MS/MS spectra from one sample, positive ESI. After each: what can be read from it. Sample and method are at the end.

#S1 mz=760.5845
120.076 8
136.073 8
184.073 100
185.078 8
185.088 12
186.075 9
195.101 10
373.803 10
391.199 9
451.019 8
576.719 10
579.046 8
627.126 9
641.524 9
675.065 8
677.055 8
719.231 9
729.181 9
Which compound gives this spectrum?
[M+H]+ of PC 34:1, C42H82NO8P (rule-based lipid annotation). RT = 5.6 min.
Peak formulas, by exact mass: m/z 195.101 C11H15O3+; m/z 641.524 C38H74O5P+

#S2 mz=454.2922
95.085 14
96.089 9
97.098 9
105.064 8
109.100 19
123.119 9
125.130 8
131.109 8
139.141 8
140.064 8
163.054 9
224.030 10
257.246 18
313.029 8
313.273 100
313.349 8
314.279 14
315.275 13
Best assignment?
Fragments are those of a lysophosphatidylethanolamine. Mass fits LPE 16:0, C21H44NO7P, as [M+H]+. RT = 6.3 min.
Peak formulas, by exact mass: m/z 95.085 C7H11+; m/z 109.100 C8H13+; m/z 163.054 C13H7+; m/z 224.030 C6H11NO6P+; m/z 257.246 C16H33O2+; m/z 313.273 C19H37O3+

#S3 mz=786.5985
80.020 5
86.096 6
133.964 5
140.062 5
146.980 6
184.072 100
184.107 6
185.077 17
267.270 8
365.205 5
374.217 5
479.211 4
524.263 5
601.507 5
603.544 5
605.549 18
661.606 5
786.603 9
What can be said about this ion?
Composition C44H85NO8P+; not identified further. Class: Glycerophospholipids. RT = 6.5 min.
Peak formulas, by exact mass: m/z 86.096 C5H12N+; m/z 133.964 C2HNO4P+; m/z 365.205 C17H34O6P+; m/z 605.549 C39H73O4+; m/z 786.603 C44H85NO8P+ precursor

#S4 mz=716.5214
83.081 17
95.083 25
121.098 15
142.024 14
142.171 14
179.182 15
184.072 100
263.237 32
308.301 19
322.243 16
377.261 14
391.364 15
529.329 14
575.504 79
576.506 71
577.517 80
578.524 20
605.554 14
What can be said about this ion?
Composition C39H75NO8P+; not identified further. Class: Glycerophospholipids. RT = 7.4 min.
Peak formulas, by exact mass: m/z 263.237 C18H31O+; m/z 529.329 C28H50O7P+; m/z 575.504 C37H67O4+; m/z 576.506 C33H71NO4P+; m/z 577.517 C37H69O4+

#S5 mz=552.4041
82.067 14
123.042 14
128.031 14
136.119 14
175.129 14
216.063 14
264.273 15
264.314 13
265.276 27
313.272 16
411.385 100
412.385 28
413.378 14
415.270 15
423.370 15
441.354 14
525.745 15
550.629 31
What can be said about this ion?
LPE 23:0, C28H58NO7P, [M+H]+; lysophosphatidylethanolamine by its class-specific fragments. Branching and the place of the chain on the backbone are not determined. RT = 8.9 min.
Peak formulas, by exact mass: m/z 216.063 C5H15NO6P+; m/z 313.272 C19H37O3+; m/z 411.385 C26H51O3+

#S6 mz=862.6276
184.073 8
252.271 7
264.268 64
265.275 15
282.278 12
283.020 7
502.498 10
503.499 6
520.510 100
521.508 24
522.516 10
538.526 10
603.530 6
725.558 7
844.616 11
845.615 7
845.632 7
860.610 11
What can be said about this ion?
[M+H]+ of C46H87NO13. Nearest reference: Hex2Cer 18:1;O2/16:0; the fit is partial. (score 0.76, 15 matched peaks). RT = 10.1 min.
Peak formulas, by exact mass: m/z 264.268 C18H34N+; m/z 282.278 C18H36NO+; m/z 502.498 C34H64NO+; m/z 520.510 C34H66NO2+; m/z 844.616 C46H86NO12+

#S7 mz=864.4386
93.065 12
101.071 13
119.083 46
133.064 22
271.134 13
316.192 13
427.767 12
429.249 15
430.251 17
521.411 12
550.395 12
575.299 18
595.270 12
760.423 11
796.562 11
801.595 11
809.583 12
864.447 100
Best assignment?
Unknown. RT = 11.3 min

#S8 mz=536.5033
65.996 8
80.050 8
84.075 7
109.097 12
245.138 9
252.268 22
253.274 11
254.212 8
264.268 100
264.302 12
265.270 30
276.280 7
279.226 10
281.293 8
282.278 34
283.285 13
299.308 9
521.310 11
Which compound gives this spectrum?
Head-group and chain ions give ceramide: Cer 18:1;O2/16:1, C34H65NO3, [M+H]+. RT = 11.5 min.
Peak formulas, by exact mass: m/z 80.050 C5H6N+; m/z 252.268 C17H34N+; m/z 254.212 C15H28NO2+; m/z 264.268 C18H34N+; m/z 282.278 C18H36NO+

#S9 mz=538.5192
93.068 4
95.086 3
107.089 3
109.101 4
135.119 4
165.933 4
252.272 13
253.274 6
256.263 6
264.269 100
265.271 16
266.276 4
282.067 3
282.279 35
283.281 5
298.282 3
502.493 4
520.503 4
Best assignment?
Level 3: Cer 18:1;O2/16:0 | C34H67NO3 | [M+H]+. RT = 12.2 min.
Peak formulas, by exact mass: m/z 109.101 C8H13+; m/z 256.263 C16H34NO+; m/z 264.269 C18H34N+; m/z 282.279 C18H36NO+

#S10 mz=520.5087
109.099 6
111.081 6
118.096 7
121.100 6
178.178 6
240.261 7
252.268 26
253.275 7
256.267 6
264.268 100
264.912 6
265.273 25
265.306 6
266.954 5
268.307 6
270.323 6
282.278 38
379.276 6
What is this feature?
Cer 18:1;O2/16:0, C34H67NO3, [M+H-H2O]+; ceramide by its class-specific fragments. RT = 12.2 min.
Peak formulas, by exact mass: m/z 111.081 C7H11O+; m/z 121.100 C9H13+; m/z 252.268 C17H34N+; m/z 264.268 C18H34N+; m/z 282.278 C18H36NO+

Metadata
Species named by the depositors: Homo sapiens
Acquired on: maXis
Preparation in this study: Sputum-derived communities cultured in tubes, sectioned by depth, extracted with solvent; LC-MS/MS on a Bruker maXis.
Treatment: tobramycin
Material: sputum culture section
Project: 3D WinCF Tubes
